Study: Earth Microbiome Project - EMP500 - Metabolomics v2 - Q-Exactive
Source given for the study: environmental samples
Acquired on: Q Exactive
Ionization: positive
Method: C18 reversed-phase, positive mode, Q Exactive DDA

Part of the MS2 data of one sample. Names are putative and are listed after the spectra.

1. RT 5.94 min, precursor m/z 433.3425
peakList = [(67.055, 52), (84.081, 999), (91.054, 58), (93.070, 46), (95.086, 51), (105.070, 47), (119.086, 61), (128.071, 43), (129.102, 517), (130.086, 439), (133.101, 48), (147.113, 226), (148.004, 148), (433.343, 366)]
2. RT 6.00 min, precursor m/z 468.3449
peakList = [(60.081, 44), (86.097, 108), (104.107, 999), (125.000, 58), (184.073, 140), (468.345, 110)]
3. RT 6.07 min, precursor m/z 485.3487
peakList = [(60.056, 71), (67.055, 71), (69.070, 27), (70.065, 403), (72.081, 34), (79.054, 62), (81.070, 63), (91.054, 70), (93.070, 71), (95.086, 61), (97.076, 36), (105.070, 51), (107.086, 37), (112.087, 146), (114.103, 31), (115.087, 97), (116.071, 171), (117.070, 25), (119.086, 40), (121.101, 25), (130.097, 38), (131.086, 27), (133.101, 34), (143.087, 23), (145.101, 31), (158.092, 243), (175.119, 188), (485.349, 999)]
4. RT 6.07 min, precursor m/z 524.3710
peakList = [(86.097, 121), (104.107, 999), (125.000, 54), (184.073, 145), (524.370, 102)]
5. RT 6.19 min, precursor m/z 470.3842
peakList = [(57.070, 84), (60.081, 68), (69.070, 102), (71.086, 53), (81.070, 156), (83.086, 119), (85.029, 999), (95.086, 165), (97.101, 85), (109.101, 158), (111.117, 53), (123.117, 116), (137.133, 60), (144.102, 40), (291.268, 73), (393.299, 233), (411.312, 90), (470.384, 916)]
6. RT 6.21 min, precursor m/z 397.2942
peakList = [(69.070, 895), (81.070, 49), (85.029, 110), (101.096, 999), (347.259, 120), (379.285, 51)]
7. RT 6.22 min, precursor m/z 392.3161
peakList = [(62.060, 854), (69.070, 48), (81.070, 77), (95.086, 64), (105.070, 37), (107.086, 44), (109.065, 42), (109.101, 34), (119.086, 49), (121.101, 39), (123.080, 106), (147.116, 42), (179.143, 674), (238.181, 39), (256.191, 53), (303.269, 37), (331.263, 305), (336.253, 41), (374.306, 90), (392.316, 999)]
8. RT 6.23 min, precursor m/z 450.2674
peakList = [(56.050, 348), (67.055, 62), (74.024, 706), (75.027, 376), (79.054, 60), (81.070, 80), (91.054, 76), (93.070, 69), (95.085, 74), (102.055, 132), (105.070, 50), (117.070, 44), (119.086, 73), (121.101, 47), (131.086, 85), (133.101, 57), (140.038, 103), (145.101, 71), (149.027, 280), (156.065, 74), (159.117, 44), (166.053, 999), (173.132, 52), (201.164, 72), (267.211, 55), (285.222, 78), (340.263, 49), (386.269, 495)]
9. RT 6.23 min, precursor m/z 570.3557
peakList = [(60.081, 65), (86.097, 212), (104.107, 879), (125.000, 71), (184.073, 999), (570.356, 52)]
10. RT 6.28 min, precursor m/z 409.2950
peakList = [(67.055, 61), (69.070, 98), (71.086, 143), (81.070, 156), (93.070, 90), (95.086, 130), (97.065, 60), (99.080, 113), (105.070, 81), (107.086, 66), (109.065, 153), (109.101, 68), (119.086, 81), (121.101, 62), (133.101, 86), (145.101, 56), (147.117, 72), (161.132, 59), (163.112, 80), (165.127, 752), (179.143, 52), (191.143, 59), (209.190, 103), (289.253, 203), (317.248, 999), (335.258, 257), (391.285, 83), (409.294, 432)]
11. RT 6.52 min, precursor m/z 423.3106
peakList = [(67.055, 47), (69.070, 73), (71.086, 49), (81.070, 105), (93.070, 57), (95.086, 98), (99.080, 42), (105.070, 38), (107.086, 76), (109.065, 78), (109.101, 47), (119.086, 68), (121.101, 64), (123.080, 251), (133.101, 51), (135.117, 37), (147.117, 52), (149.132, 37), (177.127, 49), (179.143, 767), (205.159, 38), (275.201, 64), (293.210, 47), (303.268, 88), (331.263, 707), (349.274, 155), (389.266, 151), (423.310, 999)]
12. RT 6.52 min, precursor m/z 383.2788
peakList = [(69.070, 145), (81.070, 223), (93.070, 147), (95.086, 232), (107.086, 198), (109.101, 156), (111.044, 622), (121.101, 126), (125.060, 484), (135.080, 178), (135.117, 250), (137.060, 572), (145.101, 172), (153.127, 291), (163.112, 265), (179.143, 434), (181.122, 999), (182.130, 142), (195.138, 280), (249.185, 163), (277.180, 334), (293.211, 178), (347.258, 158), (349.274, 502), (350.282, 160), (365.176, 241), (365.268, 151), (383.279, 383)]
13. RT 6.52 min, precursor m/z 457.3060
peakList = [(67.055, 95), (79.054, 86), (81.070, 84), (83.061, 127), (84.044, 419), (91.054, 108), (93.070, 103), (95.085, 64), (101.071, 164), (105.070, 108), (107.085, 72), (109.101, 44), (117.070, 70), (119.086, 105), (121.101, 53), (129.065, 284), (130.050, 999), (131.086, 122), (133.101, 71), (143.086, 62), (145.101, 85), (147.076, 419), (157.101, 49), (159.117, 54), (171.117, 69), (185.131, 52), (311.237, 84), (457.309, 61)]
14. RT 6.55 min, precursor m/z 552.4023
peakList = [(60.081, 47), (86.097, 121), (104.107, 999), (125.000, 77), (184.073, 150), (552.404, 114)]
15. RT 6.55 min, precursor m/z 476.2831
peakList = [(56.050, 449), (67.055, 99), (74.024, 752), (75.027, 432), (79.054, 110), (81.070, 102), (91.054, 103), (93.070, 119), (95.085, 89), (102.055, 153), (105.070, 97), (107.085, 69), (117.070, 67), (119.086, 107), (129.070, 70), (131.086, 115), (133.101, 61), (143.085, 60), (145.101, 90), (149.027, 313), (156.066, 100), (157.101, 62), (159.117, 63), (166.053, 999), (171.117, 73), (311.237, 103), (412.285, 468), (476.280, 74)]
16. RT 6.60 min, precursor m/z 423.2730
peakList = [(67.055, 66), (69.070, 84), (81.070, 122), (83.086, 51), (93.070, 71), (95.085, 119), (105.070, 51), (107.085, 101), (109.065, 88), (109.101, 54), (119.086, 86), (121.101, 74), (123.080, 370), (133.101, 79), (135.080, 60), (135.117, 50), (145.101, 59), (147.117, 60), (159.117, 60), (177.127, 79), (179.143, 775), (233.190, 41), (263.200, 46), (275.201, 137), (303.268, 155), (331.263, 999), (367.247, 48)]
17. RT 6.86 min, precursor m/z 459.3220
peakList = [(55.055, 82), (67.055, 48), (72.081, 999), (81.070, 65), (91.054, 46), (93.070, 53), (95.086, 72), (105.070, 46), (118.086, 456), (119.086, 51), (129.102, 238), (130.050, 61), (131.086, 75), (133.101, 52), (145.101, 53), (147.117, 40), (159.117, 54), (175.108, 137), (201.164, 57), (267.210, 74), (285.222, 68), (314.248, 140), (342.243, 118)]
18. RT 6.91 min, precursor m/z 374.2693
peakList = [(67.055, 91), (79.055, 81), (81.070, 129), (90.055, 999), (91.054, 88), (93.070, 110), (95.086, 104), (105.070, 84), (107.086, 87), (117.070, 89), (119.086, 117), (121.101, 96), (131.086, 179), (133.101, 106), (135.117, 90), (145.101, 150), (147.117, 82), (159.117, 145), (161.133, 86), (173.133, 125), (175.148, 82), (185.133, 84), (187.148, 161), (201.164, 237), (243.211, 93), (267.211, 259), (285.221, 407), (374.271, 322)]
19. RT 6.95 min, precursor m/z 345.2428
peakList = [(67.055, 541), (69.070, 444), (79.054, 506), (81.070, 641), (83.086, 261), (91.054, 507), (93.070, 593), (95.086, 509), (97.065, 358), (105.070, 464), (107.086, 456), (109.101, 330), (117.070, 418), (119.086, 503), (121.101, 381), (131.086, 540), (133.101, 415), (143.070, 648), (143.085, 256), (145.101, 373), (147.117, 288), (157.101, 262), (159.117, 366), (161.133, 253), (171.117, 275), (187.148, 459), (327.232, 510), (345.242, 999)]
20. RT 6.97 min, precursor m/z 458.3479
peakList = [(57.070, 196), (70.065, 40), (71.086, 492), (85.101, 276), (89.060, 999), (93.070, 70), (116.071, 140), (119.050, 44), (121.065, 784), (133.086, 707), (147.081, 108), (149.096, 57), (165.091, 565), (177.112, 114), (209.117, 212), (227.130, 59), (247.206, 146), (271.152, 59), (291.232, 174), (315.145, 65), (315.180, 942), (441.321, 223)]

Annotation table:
1 (433.3425): FA 20:4 amide of lysine, C26H44N2O3, [M+H]+ (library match). The chain is known only by its carbons and double bonds. Compound class: N-acyl amide.
Peak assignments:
- 67.055 = C5H7+
- 84.081 = C5H10N+
- 91.054 = C7H7+
- 93.070 = C7H9+
- 95.086 = C7H11+
- 105.070 = C8H9+
- 119.086 = C9H11+
- 128.071 = C6H10NO2+
- 129.102 = C6H13N2O+
- 130.086 = C6H12NO2+
- 133.101 = C10H13+
- 147.113 = C6H15N2O2+
- 433.343 = C26H45N2O3+ (precursor)
2 (468.3449): Ion formula C23H51NO6P+; adduct and structure open. Class: Glycerophospholipids. May be an in-source fragment.
Peak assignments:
- 60.081 = C3H10N+
- 86.097 = C5H12N+
- 104.107 = C5H14NO+
- 125.000 = C2H6O4P+
- 184.073 = C5H15NO4P+
- 468.345 = C23H51NO6P+ (precursor)
3 (485.3487): C28H44N4O3, seen as [M+H]+: FA 22:6 amide of arginine. The chain is known only by its carbons and double bonds.
Peak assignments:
- 67.055 = C5H7+
- 69.070 = C5H9+
- 70.065 = C4H8N+
- 72.081 = C4H10N+
- 79.054 = C6H7+
- 81.070 = C6H9+
- 91.054 = C7H7+
- 93.070 = C7H9+
- 95.086 = C7H11+
- 97.076 = C5H9N2+
- 105.070 = C8H9+
- 107.086 = C8H11+
- 112.087 = C5H10N3+
- 114.103 = C5H12N3+
- 115.087 = C5H11N2O+
- 116.071 = C5H10NO2+
- 117.070 = C9H9+
- 119.086 = C9H11+
- 121.101 = C9H13+
- 130.097 = C5H12N3O+
- 131.086 = C10H11+
- 133.101 = C10H13+
- 145.101 = C11H13+
- 158.092 = C6H12N3O2+
- 175.119 = C6H15N4O2+
- 485.349 = C28H45N4O3+ (precursor)
4 (524.3710): Ion formula C26H55NO7P+; adduct and structure open. Class: Glycerophospholipids.
Peak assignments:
- 86.097 = C5H12N+
- 104.107 = C5H14NO+
- 125.000 = C2H6O4P+
- 184.073 = C5H15NO4P+
- 524.370 = C26H55NO7P+ (precursor)
5 (470.3842): Level 3: CAR 20:1;O | C27H51NO5 | [M+H]+. Only the carbons, unsaturation and extra oxygens of the chain are known.
Peak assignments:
- 57.070 = C4H9+
- 60.081 = C3H10N+
- 69.070 = C5H9+
- 71.086 = C5H11+
- 81.070 = C6H9+
- 83.086 = C6H11+
- 85.029 = C4H5O2+
- 95.086 = C7H11+
- 97.101 = C7H13+
- 109.101 = C8H13+
- 111.117 = C8H15+
- 123.117 = C9H15+
- 137.133 = C10H17+
- 144.102 = C7H14NO2+
- 291.268 = C20H35O+
- 393.299 = C24H41O4+ loss of C3H11NO
- 411.312 = C24H43O5+ loss of C3H9N
- 470.384 = C27H52NO5+ (precursor)
6 (397.2942): C23H41O5+; most likely C23H40O5 as [M+H]+. No structure assigned.
Peak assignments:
- 69.070 = C5H9+
- 81.070 = C6H9+
- 85.029 = C4H5O2+
- 101.096 = C6H13O+
- 347.259 = C22H35O3+ loss of CH6O2
- 379.285 = C23H39O4+ loss of H2O
7 (392.3161): Level 3: related to NAE 18:3, with +C4H6O (+70.0419 Da). Ion C24H42NO3+, neutral C24H41NO3. The formula is firmer than the structure.
Peak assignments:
- 62.060 = C2H8NO+
- 69.070 = C5H9+
- 81.070 = C6H9+
- 95.086 = C7H11+
- 105.070 = C8H9+
- 107.086 = C8H11+
- 109.101 = C8H13+
- 119.086 = C9H11+
- 121.101 = C9H13+
- 147.116 = C11H15+
- 179.143 = C12H19O+
- 331.263 = C22H35O2+ loss of C2H7NO
- 374.306 = C24H40NO2+ loss of H2O
- 392.316 = C24H42NO3+ (precursor)
8 (450.2674): C25H40NO4S+; most likely C25H39NO4S as [M+H]+. No structure assigned.
Peak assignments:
- 56.050 = C3H6N+
- 67.055 = C5H7+
- 74.024 = C2H4NO2+
- 75.027 = C3H7S+
- 79.054 = C6H7+
- 81.070 = C6H9+
- 91.054 = C7H7+
- 93.070 = C7H9+
- 95.085 = C7H11+
- 102.055 = C4H8NO2+
- 105.070 = C8H9+
- 117.070 = C9H9+
- 119.086 = C9H11+
- 121.101 = C9H13+
- 131.086 = C10H11+
- 133.101 = C10H13+
- 140.038 = C3H10NO3S+
- 145.101 = C11H13+
- 149.027 = C5H9O3S+
- 156.065 = C7H10NO3+
- 159.117 = C12H15+
- 166.053 = C5H12NO3S+
- 173.132 = C13H17+
- 201.164 = C15H21+
- 267.211 = C20H27+
- 285.222 = C20H29O+
- 340.263 = C23H34NO+
- 386.269 = C24H36NO3+ loss of CH4OS
9 (570.3557): LPC 22:5, C30H52NO7P, [M+H]+; lysophosphatidylcholine by its class-specific fragments.
Peak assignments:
- 60.081 = C3H10N+
- 86.097 = C5H12N+
- 104.107 = C5H14NO+
- 125.000 = C2H6O4P+
- 184.073 = C5H15NO4P+
- 570.356 = C30H53NO7P+ (precursor)
10 (409.2950): C24H41O5+; most likely C24H40O5 as [M+H]+. No structure assigned. Class: Fatty Acyls.
Peak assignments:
- 67.055 = C5H7+
- 69.070 = C5H9+
- 71.086 = C5H11+
- 81.070 = C6H9+
- 93.070 = C7H9+
- 95.086 = C7H11+
- 97.065 = C6H9O+
- 99.080 = C6H11O+
- 105.070 = C8H9+
- 107.086 = C8H11+
- 109.065 = C7H9O+
- 109.101 = C8H13+
- 119.086 = C9H11+
- 121.101 = C9H13+
- 133.101 = C10H13+
- 145.101 = C11H13+
- 147.117 = C11H15+
- 161.132 = C12H17+
- 163.112 = C11H15O+
- 165.127 = C11H17O+
- 179.143 = C12H19O+
- 191.143 = C13H19O+
- 209.190 = C14H25O+
- 289.253 = C20H33O+
- 317.248 = C21H33O2+ loss of C3H8O3
- 335.258 = C21H35O3+ loss of C3H6O2
- 391.285 = C24H39O4+ loss of H2O
- 409.294 = C24H41O5+ (precursor)
11 (423.3106): Ion formula C25H43O5+; adduct and structure open.
Peak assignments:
- 67.055 = C5H7+
- 69.070 = C5H9+
- 71.086 = C5H11+
- 81.070 = C6H9+
- 93.070 = C7H9+
- 95.086 = C7H11+
- 99.080 = C6H11O+
- 105.070 = C8H9+
- 107.086 = C8H11+
- 109.065 = C7H9O+
- 109.101 = C8H13+
- 119.086 = C9H11+
- 121.101 = C9H13+
- 123.080 = C8H11O+
- 133.101 = C10H13+
- 135.117 = C10H15+
- 147.117 = C11H15+
- 149.132 = C11H17+
- 177.127 = C12H17O+
- 179.143 = C12H19O+
- 205.159 = C14H21O+
- 275.201 = C18H27O2+
- 293.210 = C18H29O3+
- 303.268 = C21H35O+
- 331.263 = C22H35O2+ loss of C3H8O3
- 349.274 = C22H37O3+ loss of C3H6O2
- 423.310 = C25H43O5+ (precursor)
12 (383.2788): Ion formula C22H39O5+; adduct and structure open.
Peak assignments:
- 69.070 = C5H9+
- 81.070 = C6H9+
- 93.070 = C7H9+
- 95.086 = C7H11+
- 107.086 = C8H11+
- 109.101 = C8H13+
- 111.044 = C6H7O2+
- 121.101 = C9H13+
- 125.060 = C7H9O2+
- 135.080 = C9H11O+
- 135.117 = C10H15+
- 137.060 = C8H9O2+
- 145.101 = C11H13+
- 153.127 = C10H17O+
- 163.112 = C11H15O+
- 179.143 = C12H19O+
- 181.122 = C11H17O2+
- 195.138 = C12H19O2+
- 249.185 = C16H25O2+
- 293.211 = C18H29O3+ loss of C4H10O2
- 347.258 = C22H35O3+ loss of 2 H2O
- 365.268 = C22H37O4+ loss of H2O
- 383.279 = C22H39O5+ (precursor)
13 (457.3060): C27H41N2O4+; most likely C27H40N2O4 as [M+H]+. No structure assigned.
Peak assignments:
- 67.055 = C5H7+
- 79.054 = C6H7+
- 81.070 = C6H9+
- 83.061 = C4H7N2+
- 84.044 = C4H6NO+
- 91.054 = C7H7+
- 93.070 = C7H9+
- 95.085 = C7H11+
- 101.071 = C4H9N2O+
- 105.070 = C8H9+
- 107.085 = C8H11+
- 109.101 = C8H13+
- 117.070 = C9H9+
- 119.086 = C9H11+
- 121.101 = C9H13+
- 129.065 = C5H9N2O2+
- 130.050 = C5H8NO3+
- 131.086 = C10H11+
- 133.101 = C10H13+
- 143.086 = C11H11+
- 145.101 = C11H13+
- 147.076 = C5H11N2O3+
- 157.101 = C12H13+
- 159.117 = C12H15+
- 171.117 = C13H15+
- 311.237 = C22H31O+
- 457.309 = C27H41N2O4+ (precursor)
14 (552.4023): Ion formula probably C28H59NO7P+. Another ion of the same compound would help confirm this.
Peak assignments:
- 60.081 = C3H10N+
- 86.097 = C5H12N+
- 104.107 = C5H14NO+
- 125.000 = C2H6O4P+
- 184.073 = C5H15NO4P+
- 552.404 = C28H59NO7P+ (precursor)
15 (476.2831): C27H42NO4S+; most likely C27H41NO4S as [M+H]+. No structure assigned.
Peak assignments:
- 56.050 = C3H6N+
- 67.055 = C5H7+
- 74.024 = C2H4NO2+
- 75.027 = C3H7S+
- 79.054 = C6H7+
- 81.070 = C6H9+
- 91.054 = C7H7+
- 93.070 = C7H9+
- 95.085 = C7H11+
- 102.055 = C4H8NO2+
- 105.070 = C8H9+
- 107.085 = C8H11+
- 117.070 = C9H9+
- 119.086 = C9H11+
- 129.070 = C10H9+
- 131.086 = C10H11+
- 133.101 = C10H13+
- 143.085 = C11H11+
- 145.101 = C11H13+
- 149.027 = C5H9O3S+
- 156.066 = C7H10NO3+
- 157.101 = C12H13+
- 159.117 = C12H15+
- 166.053 = C5H12NO3S+
- 171.117 = C13H15+
- 311.237 = C22H31O+
- 412.285 = C26H38NO3+ loss of CH4OS
- 476.280 = C27H42NO4S+ (precursor)
16 (423.2730): Ion formula C24H39O6+; adduct and structure open.
Peak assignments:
- 67.055 = C5H7+
- 69.070 = C5H9+
- 81.070 = C6H9+
- 83.086 = C6H11+
- 93.070 = C7H9+
- 95.085 = C7H11+
- 105.070 = C8H9+
- 107.085 = C8H11+
- 109.065 = C7H9O+
- 109.101 = C8H13+
- 119.086 = C9H11+
- 121.101 = C9H13+
- 123.080 = C8H11O+
- 133.101 = C10H13+
- 135.080 = C9H11O+
- 135.117 = C10H15+
- 145.101 = C11H13+
- 147.117 = C11H15+
- 159.117 = C12H15+
- 177.127 = C12H17O+
- 179.143 = C12H19O+
- 233.190 = C16H25O+
- 263.200 = C17H27O2+
- 275.201 = C18H27O2+
- 303.268 = C21H35O+
- 331.263 = C22H35O2+ loss of C2H4O4
- 367.247 = C21H35O5+ loss of C3H4O
17 (459.3220): C27H43N2O4+; most likely C27H42N2O4 as [M+H]+. No structure assigned. Class: Carboxylic acids and derivatives.
Peak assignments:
- 55.055 = C4H7+
- 67.055 = C5H7+
- 72.081 = C4H10N+
- 81.070 = C6H9+
- 91.054 = C7H7+
- 93.070 = C7H9+
- 95.086 = C7H11+
- 105.070 = C8H9+
- 118.086 = C5H12NO2+
- 119.086 = C9H11+
- 129.102 = C6H13N2O+
- 130.050 = C5H8NO3+
- 131.086 = C10H11+
- 133.101 = C10H13+
- 145.101 = C11H13+
- 147.117 = C11H15+
- 159.117 = C12H15+
- 175.108 = C7H15N2O3+
- 201.164 = C15H21+
- 267.210 = C20H27+
- 285.222 = C20H29O+
- 314.248 = C21H32NO+
- 342.243 = C22H32NO2+
18 (374.2693): C23H35NO3, [M+H]+: FA 20:5 amide of alanine or an isomer (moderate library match). Double-bond position and branching are not determined.
Peak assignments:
- 79.055 = C6H7+
- 81.070 = C6H9+
- 90.055 = C3H8NO2+
- 91.054 = C7H7+
- 93.070 = C7H9+
- 95.086 = C7H11+
- 105.070 = C8H9+
- 107.086 = C8H11+
- 117.070 = C9H9+
- 119.086 = C9H11+
- 121.101 = C9H13+
- 131.086 = C10H11+
- 133.101 = C10H13+
- 135.117 = C10H15+
- 145.101 = C11H13+
- 147.117 = C11H15+
- 159.117 = C12H15+
- 161.133 = C12H17+
- 173.133 = C13H17+
- 175.148 = C13H19+
- 185.133 = C14H17+
- 187.148 = C14H19+
- 201.164 = C15H21+
- 243.211 = C18H27+
- 267.211 = C20H27+
- 285.221 = C20H29O+ loss of C3H7NO2
- 374.271 = C23H36NO3+ (precursor)
19 (345.2428): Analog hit: FA 20:5;O | [M+H-H2O]+ | delta +44.0262 | +C2H4O. That gives C22H33O3+. The link is tentative.
Peak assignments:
- 67.055 = C5H7+
- 69.070 = C5H9+
- 79.054 = C6H7+
- 81.070 = C6H9+
- 83.086 = C6H11+
- 91.054 = C7H7+
- 93.070 = C7H9+
- 95.086 = C7H11+
- 105.070 = C8H9+
- 107.086 = C8H11+
- 109.101 = C8H13+
- 117.070 = C9H9+
- 119.086 = C9H11+
- 121.101 = C9H13+
- 131.086 = C10H11+
- 133.101 = C10H13+
- 143.085 = C11H11+
- 145.101 = C11H13+
- 147.117 = C11H15+
- 157.101 = C12H13+
- 159.117 = C12H15+
- 161.133 = C12H17+
- 171.117 = C13H15+
- 187.148 = C14H19+
- 327.232 = C22H31O2+ loss of H2O
- 345.242 = C22H33O3+ (precursor)
20 (458.3479): Ion formula C25H48NO6+; adduct and structure open. Class: Benzene and substituted derivatives.
Peak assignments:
- 57.070 = C4H9+
- 71.086 = C5H11+
- 85.101 = C6H13+
- 93.070 = C7H9+
- 119.050 = C8H7O+
- 121.065 = C8H9O+
- 147.081 = C10H11O+
- 149.096 = C10H13O+
- 165.091 = C10H13O2+
- 209.117 = C12H17O3+
- 247.206 = C17H27O+
- 315.180 = C16H27O6+
- 441.321 = C25H45O6+ loss of NH3
